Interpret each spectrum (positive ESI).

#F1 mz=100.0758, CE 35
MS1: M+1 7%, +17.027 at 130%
55.0544 ... 2 C4H7+
58.0654 ... 8 C3H8N+
59.0607 ... 1
59.0847 ... 1
72.0448 ... 12 C3H6NO+
83.0858 ... 2
92.9784 ... 1
93.8586 ... 1
94.9882 ... 1
100.0761 ... 100 precursor
ID: The ion is C5H10NO+. This ion alone may not settle the call. (p = 0.97). RT 403 s.

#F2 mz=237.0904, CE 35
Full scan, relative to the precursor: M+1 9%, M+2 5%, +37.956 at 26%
56.0498 ... 100 C3H6N+
74.0240 ... 4 C2H4NO2+
74.0604 ... 7 C3H8NO+
90.0375 ... 10 C3H8NS+
92.0165 ... 3
102.0554 ... 30 C4H8NO2+
105.9726 ... 4
136.0432 ... 31 C4H10NO2S+
191.0850 ... 4
237.0911 ... 21 precursor
ID: Ion C8H17N2O4S+, likely [M+H]+ of C8H16N2O4S; structure open. Likely class: Carboxylic acids and derivatives. (p = 0.96). RT 411 s.
Chance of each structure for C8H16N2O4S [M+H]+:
homolanthionine, NC(CCSCCC(N)C(=O)O)C(=O)O, p=0.46
not listed, p=0.54

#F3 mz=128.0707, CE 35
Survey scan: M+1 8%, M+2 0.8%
55.0546 ... 78 C4H7+
82.0656 ... 100 C5H8N+
84.0810 ... 14 C5H10N+
85.0844 ... 4
86.0603 ... 3
100.0761 ... 6 C5H10NO+
128.0711 ... 31 precursor
ID: The ion is C6H10NO2+. May be an in-source fragment. (p = 1.00). RT 416 s.

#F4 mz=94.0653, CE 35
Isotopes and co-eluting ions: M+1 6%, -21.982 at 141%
53.0388 ... 5 C4H5+
61.0229 ... 3
65.0391 ... 3 C5H5+
78.0341 ... 4 C5H4N+
94.0656 ... 100 precursor
ID: The ion is C6H8N+. Likely class: Pyridines and derivatives. (p = 1.00). RT 468 s.

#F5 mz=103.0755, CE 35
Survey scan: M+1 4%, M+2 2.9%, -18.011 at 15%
57.0240 ... 50
59.8875 ... 60
60.0446 ... 78
67.0545 ... 91 C5H7+
85.0651 ... 100 C5H9O+
ID: The ion is C5H11O2+. May be an in-source fragment. (p = 1.00). RT 515 s.

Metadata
Source: Vibrio cholerae
Instrument: Thermo Fusion Orbitrap
Method: hilic pos
Strain: N16961 background
Genotype: wild type
Material: bacterial cells
This injection: sample source: Bacterial origin
Project: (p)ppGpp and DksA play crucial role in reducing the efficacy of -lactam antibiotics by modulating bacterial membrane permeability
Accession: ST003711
